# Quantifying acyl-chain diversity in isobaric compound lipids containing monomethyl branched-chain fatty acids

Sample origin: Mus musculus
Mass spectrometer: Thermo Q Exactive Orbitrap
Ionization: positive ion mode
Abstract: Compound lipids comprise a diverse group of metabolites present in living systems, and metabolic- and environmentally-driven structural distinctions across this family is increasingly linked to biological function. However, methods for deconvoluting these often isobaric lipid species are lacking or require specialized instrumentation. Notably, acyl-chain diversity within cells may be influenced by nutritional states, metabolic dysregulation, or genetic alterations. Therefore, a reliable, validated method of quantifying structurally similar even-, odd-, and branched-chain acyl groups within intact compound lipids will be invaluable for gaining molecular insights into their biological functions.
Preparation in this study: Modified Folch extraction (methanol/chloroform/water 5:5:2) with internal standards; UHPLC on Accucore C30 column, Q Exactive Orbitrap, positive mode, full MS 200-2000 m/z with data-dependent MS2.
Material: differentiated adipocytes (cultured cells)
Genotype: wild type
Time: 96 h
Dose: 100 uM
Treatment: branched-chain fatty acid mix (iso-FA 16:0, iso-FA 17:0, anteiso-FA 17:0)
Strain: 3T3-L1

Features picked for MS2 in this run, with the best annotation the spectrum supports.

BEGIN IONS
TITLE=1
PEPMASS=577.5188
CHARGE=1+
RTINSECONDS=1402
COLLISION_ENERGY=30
50.0742 188
52.0094 240
55.0542 485 C4H7+
57.0700 740 C4H9+
67.0543 602 C5H7+
69.0697 537 C5H9+
71.0853 753 C5H11+
81.0697 849 C6H9+
83.0853 595 C6H11+
85.1009 420 C6H13+
92.0081 586
92.0137 306
93.0364 336
95.0854 999 C7H11+
103.0862 247
109.1010 564 C8H13+
121.1007 428 C9H13+
123.1162 290 C9H15+
429.7258 324
475.2582 316
555.1323 286
577.5178 899 precursor
END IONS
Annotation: Ion formula C37H69O4+; adduct and structure open. Class: Glycerolipids. Estimated probability 1.00.

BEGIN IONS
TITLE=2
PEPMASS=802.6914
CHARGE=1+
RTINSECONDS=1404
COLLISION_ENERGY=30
57.0699 180 C4H9+
67.0541 656 C5H7+
69.0697 466 C5H9+
81.0697 999 C6H9+
83.0854 543 C6H11+
93.0696 325 C7H9+
95.0854 970 C7H11+
97.1010 416 C7H13+
107.0854 225 C8H11+
109.1008 482 C8H13+
121.1009 579 C9H13+
123.1163 257 C9H15+
135.1163 468 C10H15+
149.1328 182 C11H17+
237.2216 163 C16H29O+
297.2409 170 C18H33O3+
311.2586 337
519.4373 189
531.4418 564
533.4578 699
545.4599 265
559.4709 180 C36H63O4+
END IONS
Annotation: Level 3: TG 47:4 | C50H88O6 | [M+NH4]+.

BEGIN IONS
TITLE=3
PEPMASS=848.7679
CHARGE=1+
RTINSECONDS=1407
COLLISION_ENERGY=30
74.0962 126
85.1008 60 C6H13+
102.1273 999
END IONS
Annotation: Ion formula C53H102NO6+; adduct and structure open. Class: Glycerolipids. Estimated probability 0.95.

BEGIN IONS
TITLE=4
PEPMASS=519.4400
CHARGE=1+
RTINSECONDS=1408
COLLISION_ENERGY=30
55.0543 411 C4H7+
57.0699 211 C4H9+
67.0541 768 C5H7+
69.0697 999 C5H9+
79.0543 224 C6H7+
81.0697 978 C6H9+
83.0853 856 C6H11+
92.0085 135
93.0696 375 C7H9+
95.0853 826 C7H11+
97.1007 632 C7H13+
107.0853 294 C8H11+
109.1010 782 C8H13+
111.1167 208 C8H15+
121.1006 842 C9H13+
123.1163 275 C9H15+
135.1163 678 C10H15+
149.1328 249 C11H17+
191.1781 113 C14H23+
209.1889 166 C14H25O+
237.2208 142 C16H29O+
519.4370 817 precursor
END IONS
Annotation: Ion formula C33H59O4+; adduct and structure open. Class: Glycerolipids. Possibly formed in the source. Estimated probability 0.93.

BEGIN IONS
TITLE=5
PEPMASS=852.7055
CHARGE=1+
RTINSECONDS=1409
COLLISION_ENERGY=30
67.0541 434 C5H7+
69.0697 373 C5H9+
71.0853 595 C5H11+
81.0697 810 C6H9+
83.0854 796 C6H11+
85.1008 458 C6H13+
88.1117 298
91.0546 224 C7H7+
92.0088 261
95.0854 999 C7H11+
97.1009 318 C7H13+
107.0852 219 C8H11+
109.1008 635 C8H13+
121.1007 281 C9H13+
123.1164 245 C9H15+
131.9022 223
135.1164 214 C10H15+
507.4434 697 C35H57NO+•
531.5089 212
551.5016 219 C35H67O4+
565.5122 249
579.5035 352
END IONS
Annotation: Ion formula C54H94NO6+; adduct and structure open. Class: Glycerolipids. Estimated probability 0.96.

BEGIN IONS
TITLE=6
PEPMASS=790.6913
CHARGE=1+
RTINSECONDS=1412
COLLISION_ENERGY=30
55.0543 95 C4H7+
57.0699 59 C4H9+
67.0541 166 C5H7+
69.0697 262 C5H9+
81.0697 229 C6H9+
83.0851 248 C6H11+
93.0696 92 C7H9+
95.0851 273 C7H11+
97.1009 168 C7H13+
107.0849 90 C8H11+
109.1008 174 C8H13+
111.1164 90 C8H15+
121.1009 289 C9H13+
123.1162 107 C9H15+
135.1164 256 C10H15+
149.1325 101 C11H17+
209.1893 82 C14H25O+
219.2104 61 C16H27+
237.2207 155 C16H29O+
311.2580 52 C19H35O3+
519.4372 999
547.4691 516 C35H63O4+
END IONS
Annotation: [M+NH4]+ of TG 46:3, C49H88O6 (rule-based lipid annotation). Sum composition; the individual chains are not resolved.

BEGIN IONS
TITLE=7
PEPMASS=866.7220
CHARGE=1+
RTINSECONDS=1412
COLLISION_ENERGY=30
67.0542 473 C5H7+
69.0698 439 C5H9+
79.0540 277 C6H7+
81.0697 672 C6H9+
83.0854 388 C6H11+
91.0538 274 C7H7+
93.0696 340 C7H9+
95.0854 552 C7H11+
97.1008 299 C7H13+
107.0852 231 C8H11+
109.1006 288 C8H13+
117.0697 215 C9H9+
119.0848 232 C9H11+
121.1007 537 C9H13+
123.1164 246 C9H15+
131.0855 316 C10H11+
135.1163 485 C10H15+
201.1633 265 C15H21+
237.2210 249 C16H29O+
311.2578 562 C19H35O3+
547.4702 999 C35H63O4+
595.4716 305 C39H63O4+
END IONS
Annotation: [M+NH4]+ of TG 52:7, C55H92O6 (rule-based lipid annotation). Sum composition; the individual chains are not resolved.

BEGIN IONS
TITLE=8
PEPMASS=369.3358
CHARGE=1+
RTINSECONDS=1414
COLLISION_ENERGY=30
57.0336 344 C3H5O+
57.0700 999 C4H9+
71.0855 843 C5H11+
85.1009 642 C6H13+
92.0089 115
133.0819 91
355.3190 106 C22H43O3+ (CH2 lost)
END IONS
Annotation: Ion formula C23H45O3+; adduct and structure open. Estimated probability 0.98.

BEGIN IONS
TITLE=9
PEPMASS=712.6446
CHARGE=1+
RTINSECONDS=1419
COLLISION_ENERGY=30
57.0700 607 C4H9+
67.0541 109 C5H7+
69.0697 94 C5H9+
71.0854 245 C5H11+
81.0696 159 C6H9+
83.0853 124 C6H11+
85.1008 184 C6H13+
95.0854 227 C7H11+
97.1007 65 C7H13+
109.1007 186 C8H13+
123.1162 74 C9H15+
127.1116 279 C8H15O+
137.1330 40
239.2363 122 C16H31O+
425.3637 31
439.3771 999 C27H51O4+
537.4866 35
551.5018 407 C35H67O4+
END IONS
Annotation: Level 3: TG 40:0 | C43H82O6 | [M+NH4]+.

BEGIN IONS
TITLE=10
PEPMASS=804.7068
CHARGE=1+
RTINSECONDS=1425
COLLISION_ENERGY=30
57.0700 65 C4H9+
67.0543 231 C5H7+
69.0697 298 C5H9+
79.0540 68 C6H7+
81.0697 374 C6H9+
83.0853 275 C6H11+
93.0696 137 C7H9+
95.0854 332 C7H11+
97.1008 231 C7H13+
107.0853 90 C8H11+
109.1007 193 C8H13+
111.1166 94 C8H15+
121.1007 357 C9H13+
123.1167 150 C9H15+
135.1163 272 C10H15+
137.1323 76 C10H17+
149.1321 125 C11H17+
223.2050 69 C15H27O+
237.2206 156 C16H29O+
519.4384 69 C33H59O4+
533.4575 999
547.4703 385 C35H63O4+
END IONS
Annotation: triacylglycerol; TG 47:3; C50H90O6; [M+NH4]+. Sum composition; the individual chains are not resolved.

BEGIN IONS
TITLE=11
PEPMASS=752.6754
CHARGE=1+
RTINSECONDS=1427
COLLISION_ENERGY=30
57.0700 781 C4H9+
67.0541 390 C5H7+
69.0697 413 C5H9+
71.0854 598 C5H11+
81.0697 752 C6H9+
83.0853 470 C6H11+
85.1008 452 C6H13+
95.0854 999 C7H11+
97.1008 354 C7H13+
109.1007 643 C8H13+
121.1007 260 C9H13+
123.1162 420 C9H15+
135.1160 222 C10H15+
453.3929 218 C28H53O4+
465.3945 249
479.4084 412 C30H55O4+
481.4216 938
493.4234 557 C31H57O4+
507.4408 583 C32H59O4+
521.4556 306 C33H61O4+
535.4734 493
549.4847 215 C35H65O4+
END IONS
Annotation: Lipid: TG 43:1 (C46H86O6, [M+NH4]+).

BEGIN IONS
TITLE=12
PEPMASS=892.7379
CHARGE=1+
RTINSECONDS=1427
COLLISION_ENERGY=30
67.0541 437 C5H7+
69.0697 391 C5H9+
79.0540 262 C6H7+
81.0697 604 C6H9+
83.0854 381 C6H11+
91.0541 221 C7H7+
93.0697 315 C7H9+
95.0851 517 C7H11+
97.1009 343 C7H13+
107.0853 295 C8H11+
109.1009 284 C8H13+
119.0852 167 C9H11+
121.1008 500 C9H13+
123.1167 196 C9H15+
131.0851 186 C10H11+
135.1165 376 C10H15+
145.1010 153 C11H13+
149.1321 163 C11H17+
237.2206 245 C16H29O+
311.2610 168 C22H33N+•
547.4689 999 C35H63O4+
621.4835 357
END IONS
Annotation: [M+NH4]+ of TG 54:8, C57H94O6 (rule-based lipid annotation).

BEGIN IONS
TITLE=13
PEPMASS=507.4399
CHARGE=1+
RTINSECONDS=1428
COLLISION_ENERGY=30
55.0543 247 C4H7+
57.0700 740 C4H9+
67.0542 430 C5H7+
69.0697 540 C5H9+
71.0854 561 C5H11+
79.0541 115 C6H7+
81.0696 666 C6H9+
83.0854 480 C6H11+
85.1009 448 C6H13+
92.0084 160
93.0696 147 C7H9+
95.0854 999 C7H11+
97.1008 368 C7H13+
107.0854 134 C8H11+
109.1006 616 C8H13+
111.1166 95 C8H15+
121.1007 453 C9H13+
123.1164 227 C9H15+
135.1164 214 C10H15+
137.1322 111 C10H17+
209.1898 84 C14H25O+
507.4401 973 precursor
END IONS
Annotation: Ion formula C32H59O4+; adduct and structure open. Possibly formed in the source. Estimated probability 0.98.

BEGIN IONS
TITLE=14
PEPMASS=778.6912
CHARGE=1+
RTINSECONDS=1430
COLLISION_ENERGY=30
55.0544 128 C4H7+
57.0700 327 C4H9+
67.0541 283 C5H7+
69.0697 372 C5H9+
71.0853 260 C5H11+
81.0696 477 C6H9+
83.0853 358 C6H11+
85.1008 202 C6H13+
93.0696 134 C7H9+
95.0854 565 C7H11+
97.1008 248 C7H13+
109.1008 385 C8H13+
111.1166 183 C8H15+
121.1007 302 C9H13+
123.1161 183 C9H15+
135.1164 276 C10H15+
237.2204 155 C16H29O+
507.4404 999 C32H59O4+
519.4385 536 C33H59O4+
521.4529 182
533.4529 194
535.4725 609 C34H63O4+
END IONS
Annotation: [M+NH4]+ of TG 45:2, C48H88O6 (rule-based lipid annotation). Sum composition; the individual chains are not resolved.

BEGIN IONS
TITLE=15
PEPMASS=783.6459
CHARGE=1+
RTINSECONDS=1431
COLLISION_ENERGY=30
57.0700 102 C4H9+
67.0543 76 C5H7+
69.0699 135 C5H9+
71.0854 113 C5H11+
74.0962 153
81.0699 147 C6H9+
83.0851 143 C6H11+
85.1011 53 C6H13+
92.0098 121
95.0851 201 C7H11+
97.1012 97 C7H13+
109.1005 148 C8H13+
121.1013 79 C9H13+
123.1169 65 C9H15+
135.1170 110 C10H15+
507.4400 230 C32H59O4+
519.4420 102
529.4255 167 C34H57O4+
535.4728 122
541.4229 129 C33H58NaO4+
557.4554 139 C36H61O4+
783.6427 999 precursor
END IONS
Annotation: C48H88NaO6+; most likely C48H88O6 as [M+Na]+. No structure assigned. Class: Glycerolipids. Estimated probability 0.98.

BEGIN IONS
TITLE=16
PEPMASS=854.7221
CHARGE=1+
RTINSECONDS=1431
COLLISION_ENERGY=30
67.0542 367 C5H7+
69.0697 264 C5H9+
71.0854 282 C5H11+
79.0541 207 C6H7+
81.0697 588 C6H9+
83.0852 228 C6H11+
85.1009 238 C6H13+
91.0537 203 C7H7+
92.0105 180
93.0699 233 C7H9+
95.0855 503 C7H11+
97.1009 250 C7H13+
109.1008 282 C8H13+
119.0852 181 C9H11+
121.1008 283 C9H13+
123.1164 186 C9H15+
131.0855 239 C10H11+
135.1159 190 C10H15+
201.1628 252 C15H21+
299.2574 251 C18H35O3+
311.2578 235 C19H35O3+
535.4702 999 C34H63O4+
END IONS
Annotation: Best ion formula, uncertain: C54H96NO6+.

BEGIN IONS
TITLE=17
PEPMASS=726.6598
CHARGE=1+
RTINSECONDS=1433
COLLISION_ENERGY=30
57.0700 674 C4H9+
67.0542 196 C5H7+
69.0698 156 C5H9+
71.0854 652 C5H11+
81.0696 465 C6H9+
83.0854 196 C6H11+
85.1009 501 C6H13+
95.0854 647 C7H11+
97.1008 164 C7H13+
109.1007 368 C8H13+
123.1163 236 C9H15+
137.1317 98 C10H17+
155.1431 164 C10H19O+
225.2211 94 C15H29O+
239.2363 120 C16H31O+
439.3765 140 C27H51O4+
453.3944 999
467.4087 618 C29H55O4+
481.4228 280 C30H57O4+
509.4569 185 C32H61O4+
523.4706 144 C33H63O4+
537.4884 416
END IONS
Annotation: triacylglycerol; TG 41:0; C44H84O6; [M+NH4]+.

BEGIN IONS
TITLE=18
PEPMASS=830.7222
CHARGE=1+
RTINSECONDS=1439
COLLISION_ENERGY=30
67.0541 590 C5H7+
69.0697 580 C5H9+
81.0697 969 C6H9+
83.0852 429 C6H11+
93.0697 295 C7H9+
95.0854 999 C7H11+
97.1008 440 C7H13+
107.0854 226 C8H11+
109.1008 470 C8H13+
111.1167 154 C8H15+
121.1007 563 C9H13+
123.1162 256 C9H15+
135.1164 496 C10H15+
137.1323 218 C10H17+
149.1320 239 C11H17+
237.2209 248 C16H29O+
311.2576 454 C19H35O3+
533.4573 286
545.4534 383 C35H61O4+
547.4704 385 C35H63O4+
559.4720 859 C36H63O4+
561.4859 559 C36H65O4+
END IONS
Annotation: Lipid: TG 49:4 (C52H92O6, [M+NH4]+). Only the total of carbons and double bonds is known.

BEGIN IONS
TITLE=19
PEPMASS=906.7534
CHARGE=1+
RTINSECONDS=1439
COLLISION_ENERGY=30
67.0542 652 C5H7+
69.0697 552 C5H9+
79.0538 374 C6H7+
81.0698 944 C6H9+
83.0853 445 C6H11+
91.0542 347 C7H7+
93.0697 461 C7H9+
95.0854 890 C7H11+
97.1008 414 C7H13+
107.0853 212 C8H11+
109.1007 423 C8H13+
111.1162 227 C8H15+
121.1007 667 C9H13+
123.1163 192 C9H15+
131.0857 319 C10H11+
135.1165 573 C10H15+
149.1323 302 C11H17+
251.2360 237 C17H31O+
311.2576 223 C19H35O3+
561.4875 999 C36H65O4+
621.4843 265 C41H65O4+
635.4990 269
END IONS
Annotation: Ion formula C58H100NO6+; adduct and structure open. Class: Glycerolipids. Estimated probability 0.98.

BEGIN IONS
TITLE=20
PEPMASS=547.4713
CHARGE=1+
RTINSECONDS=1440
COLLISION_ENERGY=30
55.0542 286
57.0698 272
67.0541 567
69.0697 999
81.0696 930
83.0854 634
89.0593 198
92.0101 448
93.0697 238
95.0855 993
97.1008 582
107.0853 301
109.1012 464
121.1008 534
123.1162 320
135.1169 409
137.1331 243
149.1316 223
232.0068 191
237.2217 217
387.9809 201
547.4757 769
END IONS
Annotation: No confident match or formula.

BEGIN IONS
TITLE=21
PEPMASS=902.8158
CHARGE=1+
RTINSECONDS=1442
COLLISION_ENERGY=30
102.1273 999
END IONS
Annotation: Ion formula C57H108NO6+; adduct and structure open. Class: Glycerolipids. Estimated probability 0.98.

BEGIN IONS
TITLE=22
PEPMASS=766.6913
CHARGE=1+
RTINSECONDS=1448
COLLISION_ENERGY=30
57.0700 737 C4H9+
67.0543 326 C5H7+
69.0697 408 C5H9+
71.0854 705 C5H11+
81.0697 645 C6H9+
83.0854 381 C6H11+
85.1008 450 C6H13+
95.0854 959 C7H11+
97.1008 382 C7H13+
109.1010 549 C8H13+
111.1167 194 C8H15+
121.1007 236 C9H13+
123.1166 327 C9H15+
135.1162 193 C10H15+
137.1317 167 C10H17+
211.2057 182 C14H27O+
237.2217 164
493.4223 620 C31H57O4+
495.4397 998 C31H59O4+
507.4402 219 C32H59O4+
521.4547 999 C33H61O4+
549.4872 489 C35H65O4+
END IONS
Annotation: Lipid: TG 44:1 (C47H88O6, [M+NH4]+).

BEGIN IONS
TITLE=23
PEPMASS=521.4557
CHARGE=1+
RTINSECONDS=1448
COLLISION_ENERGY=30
55.0544 205 C4H7+
57.0700 733 C4H9+
67.0541 473 C5H7+
69.0697 574 C5H9+
71.0854 659 C5H11+
79.0540 91 C6H7+
81.0696 765 C6H9+
83.0854 511 C6H11+
85.1009 459 C6H13+
92.0104 189
93.0703 208 C7H9+
95.0854 838 C7H11+
97.1009 440 C7H13+
107.0853 147 C8H11+
109.1009 460 C8H13+
111.1165 187 C8H15+
121.1008 399 C9H13+
123.1163 281 C9H15+
135.1164 336 C10H15+
211.2056 168 C14H27O+
237.2204 98 C16H29O+
521.4534 999 precursor
END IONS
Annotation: Ion formula C33H61O4+; adduct and structure open. Class: Glycerolipids. Estimated probability 0.99.

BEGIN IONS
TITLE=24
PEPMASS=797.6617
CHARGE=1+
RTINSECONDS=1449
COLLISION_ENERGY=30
57.0699 80 C4H9+
67.0542 111 C5H7+
69.0696 162 C5H9+
71.0856 107 C5H11+
81.0699 187 C6H9+
83.0854 118 C6H11+
85.1011 75 C6H13+
92.0119 83
95.0851 201 C7H11+
97.1012 89 C7H13+
109.1006 141 C8H13+
121.1009 130 C9H13+
135.1170 116 C10H15+
519.4427 93
521.4550 289 C33H61O4+
541.4227 117 C33H58NaO4+
543.4359 271 C33H60NaO4+
547.4708 88 C35H63O4+
549.4913 75
569.4539 128 C35H62NaO4+
571.4699 105
797.6616 999 precursor
END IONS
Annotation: C49H90NaO6+; most likely C49H90O6 as [M+Na]+. No structure assigned. Class: Glycerolipids. Estimated probability 0.99.

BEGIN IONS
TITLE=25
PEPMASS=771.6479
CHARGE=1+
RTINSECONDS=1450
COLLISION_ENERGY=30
57.0700 265 C4H9+
67.0542 60 C5H7+
69.0696 116 C5H9+
71.0854 229 C5H11+
81.0697 139 C6H9+
83.0854 79 C6H11+
85.1008 170 C6H13+
92.0098 224
95.0854 217 C7H11+
97.1008 109 C7H13+
109.1008 143 C8H13+
121.1018 55 C9H13+
123.1167 69 C9H15+
493.4209 141 C29H58NaO4+
495.4391 105 C31H59O4+
515.4064 100 C31H56NaO4+
517.4232 116
521.4543 153
543.4352 188 C33H60NaO4+
571.4699 82 C35H64NaO4+
625.0195 52
771.6472 999 precursor
END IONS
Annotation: Best ion formula, uncertain: C47H88NaO6+.
